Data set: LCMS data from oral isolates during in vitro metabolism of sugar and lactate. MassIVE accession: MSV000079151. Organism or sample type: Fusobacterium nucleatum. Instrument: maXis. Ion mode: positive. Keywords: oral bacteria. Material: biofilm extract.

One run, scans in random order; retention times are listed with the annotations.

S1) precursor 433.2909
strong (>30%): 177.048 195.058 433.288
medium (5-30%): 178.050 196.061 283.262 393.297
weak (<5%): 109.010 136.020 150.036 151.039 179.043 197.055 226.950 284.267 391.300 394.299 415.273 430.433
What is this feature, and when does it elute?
Ion C25H41N2O2S+, likely [M+H]+ of C25H40N2O2S; structure open. Class: Benzothiazoles. Retention time: 13.3 min.
Structure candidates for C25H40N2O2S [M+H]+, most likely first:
- CCCCCCCCCCCCCCCC(=O)OCCNc1nc2ccccc2s1 (in silico) (12%)
- other (88%)
Peak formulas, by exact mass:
- 136.020 = C7H6NS+
- 150.036 = C8H8NS+
- 177.048 = C9H9N2S+
- 195.058 = C9H11N2OS+
- 283.262 = C18H35O2+ (loss of C7H6N2S)
- 415.273 = C25H39N2OS+ (loss of H2O)
- 433.288 = precursor

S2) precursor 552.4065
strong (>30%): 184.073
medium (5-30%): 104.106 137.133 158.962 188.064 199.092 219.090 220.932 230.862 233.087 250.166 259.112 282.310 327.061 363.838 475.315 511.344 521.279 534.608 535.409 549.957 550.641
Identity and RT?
Fragments are those of a lysophosphatidylcholine. Mass fits LPC 20:0, C28H58NO7P, as [M+H]+. Retention time: 10.4 min.
Peak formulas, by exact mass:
- 104.106 = C5H14NO+
- 137.133 = C10H17+
- 475.315 = C25H48O6P+ (loss of C3H11NO)

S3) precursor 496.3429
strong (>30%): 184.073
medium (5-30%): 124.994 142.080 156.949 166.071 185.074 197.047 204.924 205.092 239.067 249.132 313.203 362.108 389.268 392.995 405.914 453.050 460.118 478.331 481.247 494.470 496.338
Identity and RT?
[M+H]+ of LPC 16:0, C24H50NO7P (rule-based lipid annotation). Retention time: 9.0 min.
Peak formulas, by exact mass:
- 184.073 = C5H15NO4P+
- 478.331 = C24H49NO6P+ (loss of H2O)
- 496.338 = precursor

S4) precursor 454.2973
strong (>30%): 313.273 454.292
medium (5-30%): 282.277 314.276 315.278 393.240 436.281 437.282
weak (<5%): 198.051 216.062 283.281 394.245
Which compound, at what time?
Level 3: LPE 16:0 | C21H44NO7P | [M+H]+. Retention time: 9.1 min.
Peak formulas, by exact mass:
- 216.062 = C5H15NO6P+
- 282.277 = C18H36NO+ (loss of C3H9O6P)
- 313.273 = C19H37O3+ (loss of C2H8NO4P)
- 393.240 = C19H38O6P+ (loss of C2H7NO)
- 436.281 = C21H43NO6P+ (loss of H2O)
- 454.292 = precursor

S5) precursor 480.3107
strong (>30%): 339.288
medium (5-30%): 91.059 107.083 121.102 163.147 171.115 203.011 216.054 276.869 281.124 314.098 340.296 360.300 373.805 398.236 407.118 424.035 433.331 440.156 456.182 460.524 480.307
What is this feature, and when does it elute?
lysophosphatidylethanolamine; LPE 18:1; C23H46NO7P; [M+H]+. Double-bond position and branching are not determined. Retention time: 9.2 min.
Peak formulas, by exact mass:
- 121.102 = C9H13+
- 163.147 = C12H19+
- 171.115 = C13H15+
- 339.288 = C21H39O3+ (loss of C2H8NO4P)
- 480.307 = precursor

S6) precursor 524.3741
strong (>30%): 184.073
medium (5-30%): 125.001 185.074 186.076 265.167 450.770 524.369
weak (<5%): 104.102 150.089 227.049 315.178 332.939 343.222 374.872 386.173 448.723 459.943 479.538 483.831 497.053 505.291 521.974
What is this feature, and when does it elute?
Ion formula C26H55NO7P+; adduct and structure open. Class: Glycerophospholipids. Retention time: 9.9 min.
Peak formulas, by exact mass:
- 150.089 = C9H12NO+
- 343.222 = C15H36O6P+ (loss of C11H19NO)
- 524.369 = precursor

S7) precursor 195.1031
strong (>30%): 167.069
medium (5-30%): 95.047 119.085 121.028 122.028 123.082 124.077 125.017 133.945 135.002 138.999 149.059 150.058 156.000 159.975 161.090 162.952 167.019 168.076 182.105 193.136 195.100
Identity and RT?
Ion C11H15O3+, likely [M+H]+ of C11H14O3; structure open. Retention time: 7.9 min.
Structure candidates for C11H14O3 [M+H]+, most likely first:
- Butyl paraben, CCCCOC(=O)c1ccc(O)cc1 (43%)
- other (57%)
Peak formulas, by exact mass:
- 119.085 = C9H11+ (loss of C2H4O3)
- 121.028 = C7H5O2+ (loss of C4H10O)
- 123.082 = C8H11O+ (loss of C3H4O2)
- 149.059 = C9H9O2+ (loss of C2H6O)
- 167.069 = C9H11O3+ (loss of C2H4)
- 195.100 = precursor

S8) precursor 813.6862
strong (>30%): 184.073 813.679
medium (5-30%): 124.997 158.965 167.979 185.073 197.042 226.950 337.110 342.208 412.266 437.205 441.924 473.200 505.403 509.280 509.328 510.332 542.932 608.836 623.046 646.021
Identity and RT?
sphingomyelin; SM 42:2;O2; C47H93N2O6P; [M+H]+. Retention time: 10.3 min.
Peak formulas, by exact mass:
- 124.997 = C4HN2O3+
- 184.073 = C5H15NO4P+
- 505.403 = C28H58O5P+
- 813.679 = precursor

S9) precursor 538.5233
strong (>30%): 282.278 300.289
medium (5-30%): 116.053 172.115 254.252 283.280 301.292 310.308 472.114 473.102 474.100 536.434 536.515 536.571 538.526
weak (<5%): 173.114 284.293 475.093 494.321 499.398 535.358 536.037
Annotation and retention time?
Ion formula C34H68NO3+; adduct and structure open. Class: Fatty Acyls. Retention time: 13.5 min.
Peak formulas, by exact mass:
- 282.278 = C18H36NO+
- 284.293 = C18H38NO+
- 300.289 = C18H38NO2+
- 310.308 = C20H40NO+

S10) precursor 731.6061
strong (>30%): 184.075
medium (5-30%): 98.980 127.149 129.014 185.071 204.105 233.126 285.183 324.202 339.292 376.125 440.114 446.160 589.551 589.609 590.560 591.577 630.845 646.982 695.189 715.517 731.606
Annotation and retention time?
SM 36:1;O2, C41H83N2O6P, [M+H]+; sphingomyelin by its class-specific fragments. Retention time: 10.4 min.
Peak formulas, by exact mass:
- 127.149 = C9H19+
- 233.126 = C13H17N2O2+
- 589.609 = C39H77N2O+ (loss of C2H7O5P)
- 590.560 = C35H77NO3P+ (loss of C6H7NO3)
- 731.606 = precursor

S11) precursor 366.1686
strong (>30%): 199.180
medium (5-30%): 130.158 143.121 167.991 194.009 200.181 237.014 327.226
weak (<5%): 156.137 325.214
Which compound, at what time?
Ion C18H28N3OS2+, likely [M+H]+ of C18H27N3OS2; structure open. Class: Benzothiazoles. Retention time: 9.5 min.
Peak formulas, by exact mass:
- 130.158 = C8H20N+
- 156.137 = C9H18NO+
- 194.009 = C9H8NS2+ (loss of C9H20N2O)
- 199.180 = C11H23N2O+ (loss of C7H5NS2)
- 237.014 = C10H9N2OS2+ (loss of C8H19N)

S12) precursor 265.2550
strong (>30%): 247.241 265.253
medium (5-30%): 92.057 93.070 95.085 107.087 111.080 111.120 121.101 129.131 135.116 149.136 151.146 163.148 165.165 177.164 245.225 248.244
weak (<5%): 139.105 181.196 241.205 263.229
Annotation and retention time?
Ion formula C18H33O+; adduct and structure open. Retention time: 11.9 min.
Peak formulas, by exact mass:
- 93.070 = C7H9+ (loss of C11H24O)
- 95.085 = C7H11+ (loss of C11H22O)
- 107.087 = C8H11+ (loss of C10H22O)
- 111.080 = C7H11O+ (loss of C11H22)
- 121.101 = C9H13+ (loss of C9H20O)
- 135.116 = C10H15+ (loss of C8H18O)
- 151.146 = C11H19+ (loss of C7H14O)
- 163.148 = C12H19+ (loss of C6H14O)
- 165.165 = C12H21+ (loss of C6H12O)
- 177.164 = C13H21+ (loss of C5H12O)
- 181.196 = C13H25+ (loss of C5H8O)
- 247.241 = C18H31+ (loss of H2O)
- 265.253 = precursor

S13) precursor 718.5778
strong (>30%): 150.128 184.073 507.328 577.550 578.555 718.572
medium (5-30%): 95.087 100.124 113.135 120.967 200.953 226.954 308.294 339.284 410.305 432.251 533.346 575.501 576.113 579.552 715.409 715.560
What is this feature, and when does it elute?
ether phosphatidylcholine; PC O-32:1; C40H80NO7P; [M+H]+. Sum composition; the individual chains are not resolved. Retention time: 13.4 min.
Peak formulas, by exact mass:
- 95.087 = C7H11+
- 120.967 = C2H2O4P+
- 150.128 = C10H16N+
- 184.073 = C5H15NO4P+
- 308.294 = C20H38NO+
- 410.305 = C20H45NO5P+
- 575.501 = C37H67O4+ (loss of C3H14NO3P)
- 577.550 = C38H73O3+ (loss of C2H8NO4P)
- 718.572 = precursor

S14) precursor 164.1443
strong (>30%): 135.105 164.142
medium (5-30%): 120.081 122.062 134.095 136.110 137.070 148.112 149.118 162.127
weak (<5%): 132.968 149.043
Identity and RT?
Ion C11H18N+, likely [M+H]+ of C11H17N; structure open. Retention time: 12.6 min.
Peak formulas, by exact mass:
- 120.081 = C8H10N+ (loss of C3H8)
- 134.095 = C9H12N+ (loss of C2H6)
- 148.112 = C10H14N+ (loss of CH4)
- 164.142 = precursor

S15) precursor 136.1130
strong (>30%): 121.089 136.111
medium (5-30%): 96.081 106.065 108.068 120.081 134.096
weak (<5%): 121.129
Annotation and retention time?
Ion formula C9H14N+; adduct and structure open. Class: Pyridines and derivatives. Retention time: 11.5 min.
Peak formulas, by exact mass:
- 96.081 = C6H10N+ (loss of C3H4)
- 106.065 = C7H8N+ (loss of C2H6)
- 120.081 = C8H10N+ (loss of CH4)
- 136.111 = precursor

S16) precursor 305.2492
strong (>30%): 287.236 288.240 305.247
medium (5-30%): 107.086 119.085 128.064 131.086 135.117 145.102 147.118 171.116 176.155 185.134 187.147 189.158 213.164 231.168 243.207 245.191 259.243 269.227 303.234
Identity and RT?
Ion formula C20H33O2+; adduct and structure open. Retention time: 10.0 min.
Peak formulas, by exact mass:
- 107.086 = C8H11+ (loss of C12H22O2)
- 119.085 = C9H11+ (loss of C11H22O2)
- 131.086 = C10H11+ (loss of C10H22O2)
- 135.117 = C10H15+ (loss of C10H18O2)
- 145.102 = C11H13+ (loss of C9H20O2)
- 147.118 = C11H15+ (loss of C9H18O2)
- 187.147 = C14H19+ (loss of C6H14O2)
- 245.191 = C17H25O+ (loss of C3H8O)
- 259.243 = C19H31+ (loss of CH2O2)
- 269.227 = C20H29+ (loss of 2 H2O)
- 287.236 = C20H31O+ (loss of H2O)
- 305.247 = precursor
